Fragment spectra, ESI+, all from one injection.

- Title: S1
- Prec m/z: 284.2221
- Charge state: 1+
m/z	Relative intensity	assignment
268.1988	12
267.1955	100	C16H27O3+ (NH3 lost)
250.1884	7
249.1849	64	C16H25O2+ (H2O + NH3 lost)
213.1637	9	C16H21+ (H9NO3 lost)
187.1482	15	C14H19+ (C2H11NO3 lost)
165.0910	11
163.1482	7	C12H19+ (C4H11NO3 lost)
145.1013	7	C11H13+ (C5H17NO3 lost)
139.1118	76	C9H15O+ (C7H15NO2 lost)
137.0598	65	C8H9O2+ (C8H21NO lost)
133.1012	7
121.1012	11
109.1012	12	C8H13+ (C8H17NO3 lost)
109.0648	33	C7H9O+ (C9H21NO2 lost)
107.0855	8	C8H11+ (C8H19NO3 lost)
95.0855	17	C7H11+ (C9H19NO3 lost)
93.0699	13	C7H9+ (C9H21NO3 lost)
81.0699	17	C6H9+
69.0700	24	C5H9+
67.0544	8	C5H7+
55.0182	10	C3H3O+
END
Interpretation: Composition C16H30NO3+; not identified further. (p = 0.99). RT = 6.1 min

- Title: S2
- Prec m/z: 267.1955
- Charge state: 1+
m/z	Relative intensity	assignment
267.1925	25	C16H27O3+ (precursor)
249.1851	62	C16H25O2+ (H2O lost)
231.1745	14	C16H23O+ (2 H2O lost)
203.1795	41	C15H23+ (CH2O2 + H2O lost)
165.0911	28	C10H13O2+ (C6H14O lost)
147.1169	14	C11H15+ (C5H12O3 lost)
139.1118	100	C9H15O+ (C7H12O2 lost)
137.0598	83	C8H9O2+ (C8H18O lost)
136.0619	13
133.1012	32
121.1013	15
119.0856	31	C9H11+ (C7H16O3 lost)
109.1013	13	C8H13+ (C8H14O3 lost)
109.0648	62	C7H9O+ (C9H18O2 lost)
95.0855	21	C7H11+ (C9H16O3 lost)
93.0699	16	C7H9+ (C9H18O3 lost)
91.0542	12	C7H7+ (C9H20O3 lost)
81.0708	25	C6H9+ (C10H18O3 lost)
79.0552	12	C6H7+ (C10H20O3 lost)
69.0710	41
67.0553	12
55.0191	16
END
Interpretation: Composition C16H27O3+; not identified further. (p = 0.99). RT = 6.2 min

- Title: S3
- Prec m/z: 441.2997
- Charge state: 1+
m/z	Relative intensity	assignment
441.3005	66	C28H41O4+ (precursor)
423.2900	21	C28H39O3+ (H2O lost)
423.2359	20
422.2322	22
405.2790	13	C28H37O2+ (2 H2O lost)
405.2266	10
404.2211	11
299.1642	17	C19H23O3+ (C9H18O lost)
281.1539	22	C19H21O2+ (C9H20O2 lost)
231.1018	12	C14H15O3+
189.0910	20	C12H13O2+
173.0963	10	C12H13O+
123.1168	100	C9H15+
121.1013	11
109.1012	30	C8H13+
107.0855	15	C8H11+
95.0855	31	C7H11+
83.0855	23	C6H11+
81.0699	88	C6H9+
69.0700	61	C5H9+
67.0544	21	C5H7+
57.0702	12	C4H9+
END
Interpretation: Composition C28H41O4+; not identified further. (p = 0.93). RT = 6.1 min

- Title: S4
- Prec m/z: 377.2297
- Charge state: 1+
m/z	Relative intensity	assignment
377.2295	100	C20H34NaO5+ (precursor)
318.2117	4
317.2086	30	C18H30NaO3+ (C2H4O2 lost)
316.1960	4
299.1981	1
201.1636	1
195.0994	1
149.0598	1
109.1012	1
95.0855	1
93.0700	1
81.0700	1
69.0700	1
END
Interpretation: Ion C20H34NaO5+, likely [M+Na]+ of C20H34O5; structure open. (p = 0.96). RT = 6.1 min

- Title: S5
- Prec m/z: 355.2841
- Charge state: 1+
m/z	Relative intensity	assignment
337.2736	65	C21H37O3+ (H2O lost)
263.2370	97	C18H31O+ (C3H8O3 lost)
245.2264	91	C18H29+ (C3H10O4 lost)
175.1481	25	C13H19+ (C8H20O4 lost)
163.1481	25	C12H19+ (C9H20O4 lost)
161.1325	32	C12H17+ (C9H22O4 lost)
149.1326	26	C11H17+
147.1168	24	C11H15+
137.1326	19	C10H17+
135.1169	27	C10H15+
133.1012	25
123.1168	44	C9H15+
121.1012	44
109.1012	65	C8H13+
107.0856	27	C8H11+
97.1012	31	C7H13+
95.0855	100	C7H11+
93.0699	25	C7H9+
83.0855	41	C6H11+
81.0699	100	C6H9+
69.0700	37	C5H9+
67.0544	55	C5H7+
END
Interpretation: Composition C21H39O4+; not identified further. (p = 1.00). RT = 6.0 min

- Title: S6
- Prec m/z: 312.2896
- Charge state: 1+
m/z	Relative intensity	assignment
295.2824	15
294.2791	100	C19H36NO+ (H2O lost)
294.2146	12
276.2684	9	C19H34N+ (2 H2O lost)
264.2686	10	C18H34N+ (CH4O2 lost)
147.1169	7	C11H15+ (C8H23NO2 lost)
133.1012	9
119.0856	7	C9H11+ (C10H27NO2 lost)
109.1012	13	C8H13+
105.0699	8	C8H9+
97.1012	10	C7H13+
95.0855	23	C7H11+
93.0699	7	C7H9+
86.0600	71	C4H8NO+
83.0855	14	C6H11+
81.0699	16	C6H9+
79.0543	8	C6H7+
69.0700	17	C5H9+
67.0544	10	C5H7+
57.0702	8	C4H9+
56.0498	8	C3H6N+
55.0546	7	C4H7+
END
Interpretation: Composition C19H38NO2+; not identified further. (p = 1.00). RT = 6.1 min

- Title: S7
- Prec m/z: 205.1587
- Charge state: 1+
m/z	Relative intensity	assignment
205.1587	100	C14H21O+ (precursor)
188.1516	7
188.0342	11
187.1482	86	C14H19+ (H2O lost)
161.1325	25	C12H17+ (C2H4O lost)
159.1169	14	C12H15+ (C2H6O lost)
149.1326	4	C11H17+ (C3H4O lost)
147.1168	7	C11H15+ (C3H6O lost)
145.1012	21	C11H13+ (C3H8O lost)
135.1168	5	C10H15+ (C4H6O lost)
133.1012	9
131.0856	18	C10H11+ (C4H10O lost)
121.1012	10
119.0856	7	C9H11+ (C5H10O lost)
117.0699	6	C9H9+ (C5H12O lost)
109.1012	6	C8H13+ (C6H8O lost)
107.0855	9	C8H11+ (C6H10O lost)
105.0699	9	C8H9+ (C6H12O lost)
95.0856	8	C7H11+ (C7H10O lost)
93.0699	7	C7H9+ (C7H12O lost)
91.0541	4	C7H7+ (C7H14O lost)
81.0699	9	C6H9+ (C8H12O lost)
END
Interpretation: Composition C14H21O+; not identified further. (p = 1.00). RT = 6.0 min

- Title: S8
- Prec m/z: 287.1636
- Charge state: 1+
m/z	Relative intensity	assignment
287.1657	71	C18H23O3+ (precursor)
270.1489	24
269.0813	17
268.1332	6
255.1382	6	C17H19O2+ (CH4O lost)
252.1385	13
233.1166	6	C14H17O3+ (C4H6 lost)
232.1092	17	C14H16O3+•
231.1017	14	C14H15O3+ (C4H8 lost)
219.1012	6	C13H15O3+ (C5H8 lost)
209.1326	7	C16H17+ (C2H6O3 lost)
205.0861	9	C12H13O3+ (C6H10 lost)
191.0701	7	C11H11O3+ (C7H12 lost)
166.0582	6
165.0547	100	C9H9O3+ (C9H14 lost)
139.0390	13	C7H7O3+ (C11H16 lost)
135.1169	8	C10H15+ (C8H8O3 lost)
133.1013	12
113.0598	68	C6H9O2+ (C12H14O lost)
105.0700	8	C8H9+ (C10H14O3 lost)
93.0700	9	C7H9+ (C11H14O3 lost)
81.0699	10	C6H9+
END
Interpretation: Composition C18H23O3+; not identified further. (p = 0.99). RT = 6.0 min

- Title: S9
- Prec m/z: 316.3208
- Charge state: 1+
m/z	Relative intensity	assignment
316.3208	100	C19H42NO2+ (precursor)
298.3105	1
106.0863	25
88.0757	11
85.1012	3	C6H13+
72.0444	2
71.0856	4	C5H11+
70.0652	3
60.0447	1
57.0702	5	C4H9+
END
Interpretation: Composition C19H42NO2+; not identified further. (p = 1.00). RT = 6.1 min

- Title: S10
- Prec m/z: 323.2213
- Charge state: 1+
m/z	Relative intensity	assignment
305.2110	57	C19H29O3+ (H2O lost)
291.1956	11	C18H27O3+ (CH4O lost)
273.1851	21	C18H25O2+ (CH6O2 lost)
163.1118	40	C11H15O+ (C8H16O3 lost)
145.1013	15	C11H13+ (C8H18O4 lost)
139.0754	10	C8H11O2+ (C11H20O2 lost)
137.0598	100	C8H9O2+ (C11H22O2 lost)
135.1169	21	C10H15+ (C9H16O4 lost)
121.1012	20
119.0856	12	C9H11+
109.0648	61	C7H9O+
107.0855	20	C8H11+
107.0492	10	C7H7O+
95.0855	23	C7H11+
95.0491	10	C6H7O+
93.0699	27	C7H9+
81.0699	30	C6H9+
79.0543	20	C6H7+
71.0492	12	C4H7O+
69.0700	10	C5H9+
67.0544	13	C5H7+
62.0603	42
END
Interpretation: Composition C19H31O4+; not identified further. (p = 1.00). RT = 6.1 min

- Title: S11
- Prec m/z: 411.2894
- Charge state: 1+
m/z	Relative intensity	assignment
411.2890	26	C27H39O3+ (precursor)
393.2786	13	C27H37O2+ (H2O lost)
353.2474	5	C24H33O2+ (C3H6O lost)
299.2368	9	C21H31O+ (C6H8O2 lost)
297.2211	12	C21H29O+ (C6H10O2 lost)
281.2262	6	C21H29+ (C6H10O3 lost)
270.1934	14
269.1900	100	C19H25O+ (C8H14O2 lost)
251.1794	14	C19H23+ (C8H16O3 lost)
214.1074	8
211.1481	6	C16H19+
199.1482	8	C15H19+
182.1177	6
159.1168	11	C12H15+
145.1012	8	C11H13+
123.0804	5	C8H11O+
121.1012	5
113.0597	41	C6H9O2+
95.0855	5	C7H11+
85.0648	66	C5H9O+
67.0544	14	C5H7+
57.0702	5	C4H9+
END
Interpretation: Composition C27H39O3+; not identified further. Likely class: Steroids and steroid derivatives. (p = 1.00). RT = 6.1 min

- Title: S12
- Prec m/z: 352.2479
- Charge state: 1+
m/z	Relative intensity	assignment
352.2481	100	C20H34NO4+ (precursor)
334.2374	17	C20H32NO3+ (H2O lost)
310.2375	23	C18H32NO3+ (C2H2O lost)
293.2098	50
292.2271	55	C18H30NO2+ (C2H4O2 lost)
275.2001	25	C18H27O2+ (C2H7NO2 lost)
226.1437	15	C12H20NO3+ (C8H14O lost)
212.1646	14	C12H22NO2+ (C8H12O2 lost)
194.1540	12	C12H20NO+ (C8H14O3 lost)
177.1274	15	C12H17O+ (C8H17NO3 lost)
163.1116	11	C11H15O+ (C9H19NO3 lost)
159.1167	11	C12H15+ (C8H19NO4 lost)
151.1118	33	C10H15O+
135.1168	13	C10H15+
133.1012	11
121.1012	14
99.0805	20	C6H11O+
95.0855	19	C7H11+
93.0699	15	C7H9+
81.0699	14	C6H9+
71.0856	25	C5H11+
67.0543	10	C5H7+
END
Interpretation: Composition C20H34NO4+; not identified further. (p = 0.99). RT = 6.2 min

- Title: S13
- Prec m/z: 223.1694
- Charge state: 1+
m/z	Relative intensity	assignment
223.1690	63	C14H23O2+ (precursor)
205.1588	76	C14H21O+ (H2O lost)
205.0859	39
187.1482	94	C14H19+ (2 H2O lost)
183.1016	21
181.1223	32	C11H17O2+ (C3H6 lost)
163.1481	85	C12H19+ (C2H4O2 lost)
161.1325	27	C12H17+ (C2H6O2 lost)
149.0961	27	C10H13O+ (C4H10O lost)
149.0598	25
145.1012	29	C11H13+ (C3H10O2 lost)
135.0805	37	C9H11O+ (C5H12O lost)
131.0856	27
121.1012	45
121.0648	39	C8H9O+ (C6H14O lost)
109.1012	71	C8H13+ (C6H10O2 lost)
107.0855	55	C8H11+ (C6H12O2 lost)
95.0855	100	C7H11+ (C7H12O2 lost)
93.0699	75	C7H9+ (C7H14O2 lost)
81.0699	80	C6H9+ (C8H14O2 lost)
79.0543	27	C6H7+ (C8H16O2 lost)
67.0544	45	C5H7+ (C9H16O2 lost)
END
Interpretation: Composition C14H23O2+; not identified further. (p = 1.00). RT = 6.0 min

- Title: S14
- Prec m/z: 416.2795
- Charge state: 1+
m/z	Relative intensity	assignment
416.2810	4	C25H38NO4+ (precursor)
399.2732	5
398.2693	33	C25H36NO3+ (H2O lost)
380.2585	6	C25H34NO2+ (2 H2O lost)
344.2215	5	C21H30NO3+ (C4H8O lost)
326.2111	4	C21H28NO2+ (C4H10O2 lost)
271.2055	7	C19H27O+ (C6H11NO3 lost)
253.1950	5	C19H25+ (C6H13NO4 lost)
246.1487	4	C15H20NO2+ (C10H18O2 lost)
214.1072	5	C10H16NO4+
200.0917	29	C9H14NO4+
182.1175	3
168.1019	8	C9H14NO2+
163.1481	3
161.1324	5	C12H17+
156.1019	9	C8H14NO2+
147.1169	4
120.0888	20
119.0855	100	C9H11+
107.0855	3
81.0699	3
58.0654	4
END
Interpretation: Ion C25H38NO4+, likely [M+H]+ of C25H37NO4; structure open. (p = 0.94). RT = 6.0 min.
Structure candidates for C25H37NO4 [M+H]+, most likely first: CC1CC(C)C2C(C=CC(C3(C)OC3C)C2C(=O)C2=C(O)C(C(C)C)N(C)C2=O)C1: 0.22; not listed: 0.78

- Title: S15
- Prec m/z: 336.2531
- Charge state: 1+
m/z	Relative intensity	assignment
292.1991	12
291.1956	100	C18H27O3+ (C2H7N lost)
273.1852	9	C18H25O2+ (C2H9NO lost)
163.1118	20	C11H15O+ (C9H19NO2 lost)
137.0598	50	C8H9O2+ (C12H25NO lost)
135.1169	11	C10H15+
123.1169	7	C9H15+
121.1012	13
119.0856	9	C9H11+
109.1012	12	C8H13+
109.0649	24	C7H9O+
107.0856	12	C8H11+
97.1012	7	C7H13+
95.0856	22	C7H11+
93.0699	15	C7H9+
83.0855	10	C6H11+
81.0699	26	C6H9+
79.0543	11	C6H7+
69.0700	15	C5H9+
67.0544	19	C5H7+
57.0338	6	C3H5O+
55.0546	8	C4H7+
END
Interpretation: Composition C20H34NO3+; not identified further. (p = 1.00). RT = 6.2 min

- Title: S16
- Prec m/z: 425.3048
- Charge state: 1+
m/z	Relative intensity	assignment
425.3111	10
367.2266	13	C24H31O3+ (C4H10 lost)
284.1726	15
283.1693	100	C19H23O2+ (C9H18O lost)
265.1589	6	C19H21O+ (C9H20O2 lost)
189.0911	16	C12H13O2+
187.1118	5	C13H15O+
173.0962	12	C12H13O+
171.0805	6	C12H11O+
145.1012	5	C11H13+
137.0598	5	C8H9O2+
121.1012	4
113.0597	13	C6H9O2+
107.0856	10	C8H11+
95.0855	11	C7H11+
95.0492	7	C6H7O+
93.0699	6	C7H9+
85.0648	13	C5H9O+
81.0699	6	C6H9+
71.0856	9	C5H11+
69.0700	7	C5H9+
67.0544	7	C5H7+
END
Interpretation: Composition C28H41O3+; not identified further. (p = 0.99). RT = 6.0 min

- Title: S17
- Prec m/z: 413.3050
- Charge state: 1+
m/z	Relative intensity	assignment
413.3049	57	C27H41O3+ (precursor)
395.2944	20	C27H39O2+ (H2O lost)
377.2836	10	C27H37O+ (2 H2O lost)
283.2419	10	C21H31+ (C6H10O3 lost)
281.2263	9	C21H29+ (C6H12O3 lost)
272.2091	10
271.2057	73	C19H27O+ (C8H14O2 lost)
254.1986	14
253.1951	100	C19H25+ (C8H16O3 lost)
214.1074	8
173.1326	6	C13H17+
159.1168	9	C12H15+
157.1012	8	C12H13+
147.1169	7	C11H15+
145.1012	8	C11H13+
143.0856	10	C11H11+
121.1011	7
113.0597	30	C6H9O2+
95.0856	7	C7H11+
85.0648	44	C5H9O+
71.0492	6	C4H7O+
67.0544	11	C5H7+
END
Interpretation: Composition C27H41O3+; not identified further. Likely class: Steroids and steroid derivatives. (p = 0.99). RT = 6.0 min

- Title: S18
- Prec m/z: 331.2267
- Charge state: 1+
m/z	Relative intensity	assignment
331.2266	60	C21H31O3+ (precursor)
313.2161	66	C21H29O2+ (H2O lost)
295.2054	44	C21H27O+ (2 H2O lost)
249.1482	13	C15H21O3+ (C6H10 lost)
231.1379	19	C15H19O2+ (C6H12O lost)
221.1163	18	C13H17O3+ (C8H14 lost)
191.1794	44	C14H23+ (C7H8O3 lost)
189.1637	39	C14H21+ (C7H10O3 lost)
149.1325	16	C11H17+ (C10H14O3 lost)
141.0546	56	C7H9O3+ (C14H22 lost)
135.1168	40	C10H15+ (C11H16O3 lost)
123.0440	54	C7H7O2+
121.1012	35
109.1012	100	C8H13+
107.0855	28	C8H11+
95.0855	34	C7H11+
95.0491	55	C6H7O+
93.0699	17	C7H9+
81.0699	27	C6H9+
81.0335	13	C5H5O+
69.0700	18	C5H9+
67.0543	15	C5H7+
END
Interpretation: Composition C21H31O3+; not identified further. Likely class: Prenol lipids. (p = 1.00). RT = 6.1 min

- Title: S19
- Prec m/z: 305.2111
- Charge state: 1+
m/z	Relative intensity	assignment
305.2110	36	C19H29O3+ (precursor)
273.1848	11	C18H25O2+ (CH4O lost)
163.1117	44	C11H15O+ (C8H14O2 lost)
145.1012	16	C11H13+ (C8H16O3 lost)
137.0597	100	C8H9O2+ (C11H20O lost)
135.1169	19	C10H15+ (C9H14O3 lost)
121.1012	25
119.0856	9	C9H11+ (C10H18O3 lost)
117.0699	8	C9H9+ (C10H20O3 lost)
113.0597	11	C6H9O2+ (C13H20O lost)
109.0648	69	C7H9O+ (C12H20O2 lost)
107.0855	21	C8H11+ (C11H18O3 lost)
95.0491	7	C6H7O+
93.0699	36	C7H9+
91.0542	7	C7H7+
83.0491	9	C5H7O+
81.0699	21	C6H9+
81.0335	9	C5H5O+
79.0543	28	C6H7+
69.0700	8	C5H9+
67.0544	10	C5H7+
55.0182	7	C3H3O+
END
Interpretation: Composition C19H29O3+; not identified further. (p = 1.00). RT = 6.1 min

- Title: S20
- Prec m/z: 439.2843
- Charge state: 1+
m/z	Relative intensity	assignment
439.2836	12	C28H39O4+ (precursor)
421.2733	10	C28H37O3+ (H2O lost)
275.2004	31	C18H27O2+ (C10H12O2 lost)
275.1280	17	C16H19O4+ (C12H20 lost)
247.1327	17	C15H19O3+ (C13H20O lost)
221.1899	23	C15H25O+
219.1015	100	C13H15O3+
215.1795	52	C16H23+
209.0807	11	C11H13O4+
179.1067	10	C11H15O2+
177.0910	11	C11H13O2+
173.1325	8	C13H17+
159.1168	11	C12H15+
149.1325	63	C11H17+
145.1012	17	C11H13+
139.0754	11	C8H11O2+
123.1168	15	C9H15+
121.1012	12
111.0805	9	C7H11O+
107.0855	20	C8H11+
93.0699	8	C7H9+
69.0700	9	C5H9+
END
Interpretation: Composition C28H39O4+; not identified further. (p = 0.97). RT = 6.1 min

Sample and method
Organism or sample type: Alternaria
Acquired on: Q Exactive
Study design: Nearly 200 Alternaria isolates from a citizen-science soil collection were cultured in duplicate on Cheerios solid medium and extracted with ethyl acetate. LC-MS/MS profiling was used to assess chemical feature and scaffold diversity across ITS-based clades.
Time: 3 weeks
Material: fungal culture extract
Extract: ethyl acetate
Method: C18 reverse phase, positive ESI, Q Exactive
Data set: Chemical and Genetic Fungal Diversity
Tags: LCMS, ALTERNARIA
MassIVE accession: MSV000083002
